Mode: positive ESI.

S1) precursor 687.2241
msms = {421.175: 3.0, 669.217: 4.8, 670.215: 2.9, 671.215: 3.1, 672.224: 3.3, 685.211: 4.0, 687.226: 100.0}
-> Precursor ion composition C33H32FN8O8+; no structure assigned. Retention time: 5.7 min.
Assigned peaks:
- 670.215 C33H29FN7O8+
- 669.217 C33H30FN8O7+

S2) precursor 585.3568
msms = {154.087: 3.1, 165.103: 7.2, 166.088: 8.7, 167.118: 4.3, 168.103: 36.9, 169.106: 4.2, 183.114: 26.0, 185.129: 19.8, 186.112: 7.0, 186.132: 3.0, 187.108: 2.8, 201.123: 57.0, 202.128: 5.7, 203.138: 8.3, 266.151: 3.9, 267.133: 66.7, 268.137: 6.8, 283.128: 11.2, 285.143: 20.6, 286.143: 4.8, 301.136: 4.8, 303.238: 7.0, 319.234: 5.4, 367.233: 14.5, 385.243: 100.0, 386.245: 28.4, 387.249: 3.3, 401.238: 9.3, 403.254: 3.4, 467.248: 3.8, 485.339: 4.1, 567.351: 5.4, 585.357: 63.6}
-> dehydroxynocardamine, C27H48N6O8, [M+H]+, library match (level 2). SMILES C1(=O)CCC(=O)NCCCCCNC(=O)CCC(=O)N(O)CCCCCNC(=O)CCC(=O)N(O)CCCCCN1. Compound class: Macrolactams. Retention time: 5.5 min.
Assigned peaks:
- 585.357 C27H49N6O8+ precursor
- 485.339 C24H45N4O6+
- 467.248 C22H35N4O7+
- 319.234 C14H31N4O4+
- 303.238 C14H31N4O3+
- 266.151 C13H20N3O3+
- 201.123 C9H17N2O3+
- 185.129 C9H17N2O2+
- 183.114 C9H15N2O2+
- 168.103 C9H14NO2+
- 167.118 C9H15N2O+
- 166.088 C9H12NO2+
- 165.103 C9H13N2O+
- 154.087 C8H12NO2+

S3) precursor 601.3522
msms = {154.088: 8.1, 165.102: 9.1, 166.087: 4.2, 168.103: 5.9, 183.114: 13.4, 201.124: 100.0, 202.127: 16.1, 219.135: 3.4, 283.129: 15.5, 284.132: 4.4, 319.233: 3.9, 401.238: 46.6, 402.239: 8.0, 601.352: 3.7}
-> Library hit: deferrioxamine E; C27H48N6O9; [M+H]+; O=C1CCC(=O)NCCCCCN(O)C(=O)CCC(=O)NCCCCCN(O)C(=O)CCC(=O)NCCCCCN1O. Belongs to Phenylpropanoids and polyketides > Macrolactams. Retention time: 4.4 min.
Assigned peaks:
- 601.352 C27H49N6O9+ precursor
- 402.239 C17H32N5O6+
- 319.233 C14H31N4O4+
- 201.124 C9H17N2O3+
- 183.114 C9H15N2O2+
- 168.103 C9H14NO2+
- 166.087 C9H12NO2+
- 165.102 C9H13N2O+
- 154.088 C8H12NO2+

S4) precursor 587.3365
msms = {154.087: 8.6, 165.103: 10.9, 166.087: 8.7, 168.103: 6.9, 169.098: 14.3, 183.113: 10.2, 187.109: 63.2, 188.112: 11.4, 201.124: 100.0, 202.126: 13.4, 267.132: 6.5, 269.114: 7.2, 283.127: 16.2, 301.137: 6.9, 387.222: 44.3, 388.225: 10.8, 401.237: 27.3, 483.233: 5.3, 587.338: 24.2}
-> C26H46N6O9, [M+H]+: desmethylenylnocardamine or an isomer (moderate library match). O=C1CCC(=O)N(O)CCCCCNC(=O)CCC(=O)N(O)CCCCNC(=O)CCC(=O)N(O)CCCCCN1. (Phenylpropanoids and polyketides > Macrolactams). Retention time: 5.3 min.
Assigned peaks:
- 587.338 C26H47N6O9+ precursor
- 201.124 C9H17N2O3+
- 187.109 C8H15N2O3+
- 183.113 C9H15N2O2+
- 169.098 C8H13N2O2+
- 168.103 C9H14NO2+
- 166.087 C9H12NO2+
- 165.103 C9H13N2O+
- 154.087 C8H12NO2+

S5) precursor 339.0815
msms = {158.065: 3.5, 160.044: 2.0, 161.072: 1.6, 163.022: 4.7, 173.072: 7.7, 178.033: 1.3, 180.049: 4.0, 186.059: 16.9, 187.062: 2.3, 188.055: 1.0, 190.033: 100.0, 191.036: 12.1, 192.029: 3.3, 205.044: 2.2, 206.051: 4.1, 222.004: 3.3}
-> Likely formula C15H18N2O3S2 ([M+H]+, ion C15H19N2O3S2+). Likely class: Carboxylic acids and derivatives. Retention time: 9.5 min.
Structure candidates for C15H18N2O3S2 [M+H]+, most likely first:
- Thiazostatin B, CN1C(C2CSC(c3ccccc3O)=N2)SCC1(C)C(=O)O, p=30%
- Pyochelin Methyl Ester, COC(=O)C1CSC(C2CSC(c3ccccc3O)=N2)N1C, p=21%
- something else, p=49%
Assigned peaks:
- 190.033 C10H8NOS+
- 186.059 C8H12NO2S+
- 180.049 C9H10NOS+
- 173.072 C10H9N2O+
- 163.022 C9H7OS+

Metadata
Organism: Streptomyces
Instrument: Bruker maXis ESI Quadrupole TOF
Run details: medium: YPM agar; material: agar culture extract; extract: methanol, solid phase extraction
Repository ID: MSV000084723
